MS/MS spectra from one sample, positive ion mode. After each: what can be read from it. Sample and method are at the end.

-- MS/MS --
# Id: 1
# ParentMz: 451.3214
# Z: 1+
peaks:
pico 55.0552 intens. 6 "C4H7+"
pico 69.0708 intens. 3
pico 81.0707 intens. 3
pico 83.0499 intens. 100 "C5H7O+"
pico 95.0860 intens. 6 "C7H11+"
pico 97.0655 intens. 6 "C6H9O+"
pico 105.0705 intens. 3
pico 107.0860 intens. 4
pico 109.1018 intens. 6 "C8H13+"
pico 119.0857 intens. 3
pico 123.0807 intens. 18 "C8H11O+"
pico 125.0964 intens. 11 "C8H13O+"
pico 133.1013 intens. 8
pico 145.1013 intens. 3
pico 147.1169 intens. 4
pico 149.0968 intens. 6 "C10H13O+"
pico 157.1014 intens. 10 "C12H13+"
pico 159.1166 intens. 13 "C12H15+"
pico 163.1118 intens. 3
pico 171.1166 intens. 3
pico 173.1328 intens. 7 "C13H17+"
pico 183.1171 intens. 8 "C14H15+"
pico 185.1331 intens. 8 "C14H17+"
pico 197.1327 intens. 5 "C15H17+"
pico 199.1486 intens. 3
pico 213.1642 intens. 3
pico 223.1484 intens. 3
pico 251.1799 intens. 7 "C19H23+"
pico 271.2057 intens. 3
pico 283.2083 intens. 3
pico 309.2227 intens. 18 "C22H29O+"
pico 311.2373 intens. 7 "C22H31O+"
pico 337.2525 intens. 28 "C24H33O+"
pico 415.2987 intens. 3
pico 433.3112 intens. 60 "C30H41O2+"
pico 451.3216 intens. 48 "C30H43O3+ (precursor)"
Call: Ion formula probably C30H43O3+. Estimated probability 0.76. Eluted at 3.5 min.

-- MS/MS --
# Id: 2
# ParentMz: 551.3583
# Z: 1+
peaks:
pico 93.0706 intens. 8 "C7H9+"
pico 95.0499 intens. 13 "C6H7O+"
pico 105.0703 intens. 8 "C8H9+"
pico 107.0497 intens. 17 "C7H7O+"
pico 107.0860 intens. 17 "C8H11+"
pico 119.0858 intens. 19 "C9H11+"
pico 133.1015 intens. 30
pico 137.0599 intens. 7 "C8H9O2+"
pico 145.1016 intens. 16 "C11H13+"
pico 147.0807 intens. 13 "C10H11O+"
pico 159.1171 intens. 14 "C12H15+"
pico 161.0962 intens. 39 "C11H13O+"
pico 171.1174 intens. 7 "C13H15+"
pico 173.0965 intens. 16 "C12H13O+"
pico 173.1328 intens. 16 "C13H17+"
pico 179.1071 intens. 42 "C11H15O2+"
pico 185.1322 intens. 7 "C14H17+"
pico 191.1073 intens. 36 "C12H15O2+"
pico 197.1176 intens. 11 "C11H17O3+"
pico 233.1546 intens. 15 "C15H21O2+"
pico 247.1698 intens. 7 "C16H23O2+"
pico 325.2169 intens. 7
pico 327.2337 intens. 11 "C22H31O2+"
pico 351.1949 intens. 17
pico 365.2479 intens. 7
pico 375.2324 intens. 7
pico 393.2429 intens. 24
pico 395.2601 intens. 13
pico 411.2534 intens. 18
pico 413.2696 intens. 13
pico 429.2634 intens. 13
pico 443.2818 intens. 14
pico 465.3009 intens. 25 "C30H41O4+"
pico 483.3123 intens. 42 "C30H43O5+"
pico 501.3217 intens. 100 "C30H45O6+"
pico 519.3321 intens. 47 "C30H47O7+"
Call: Ion C31H51O8+, likely [M+H]+ of C31H50O8; structure open. Estimated probability 0.92. Eluted at 3.6 min.

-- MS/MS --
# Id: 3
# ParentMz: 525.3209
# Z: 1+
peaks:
pico 55.0551 intens. 9 "C4H7+"
pico 71.0499 intens. 15 "C4H7O+"
pico 81.0706 intens. 18 "C6H9+"
pico 83.0499 intens. 43 "C5H7O+"
pico 91.0550 intens. 7 "C7H7+"
pico 93.0705 intens. 16 "C7H9+"
pico 95.0862 intens. 19 "C7H11+"
pico 97.0653 intens. 8 "C6H9O+"
pico 99.0447 intens. 100 "C5H7O2+"
pico 105.0705 intens. 15 "C8H9+"
pico 107.0861 intens. 23 "C8H11+"
pico 111.0808 intens. 8 "C7H11O+"
pico 119.0860 intens. 31 "C9H11+"
pico 123.0809 intens. 8 "C8H11O+"
pico 131.0860 intens. 9 "C10H11+"
pico 133.1016 intens. 30
pico 135.0806 intens. 14 "C9H11O+"
pico 137.0963 intens. 17 "C9H13O+"
pico 139.0751 intens. 13 "C8H11O2+"
pico 143.0857 intens. 8 "C11H11+"
pico 145.1011 intens. 16 "C11H13+"
pico 147.1171 intens. 13 "C11H15+"
pico 157.1012 intens. 26 "C12H13+"
pico 159.1169 intens. 23 "C12H15+"
pico 161.0957 intens. 8 "C11H13O+"
pico 169.1013 intens. 16 "C13H13+"
pico 173.0963 intens. 8 "C12H13O+"
pico 183.1165 intens. 8 "C14H15+"
pico 185.0959 intens. 9 "C13H13O+"
pico 185.1327 intens. 15 "C14H17+"
pico 209.1334 intens. 8 "C16H17+"
pico 327.2316 intens. 18 "C22H31O2+"
pico 407.2573 intens. 22
pico 447.2905 intens. 18 "C30H39O3+"
pico 465.2985 intens. 22
pico 525.3203 intens. 71 "C32H45O6+ (precursor)"
Call: Composition C32H45O6+; not identified further. Estimated probability 0.99. Eluted at 3.6 min.

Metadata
Source: Aglaia simplicifolia
Acquired on: Q Exactive
Material: leaves
Extract: ethyl acetate (100%)
Method: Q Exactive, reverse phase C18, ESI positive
Project: sdiv ecometabolomics toydataset
Tags: ecometabolomics
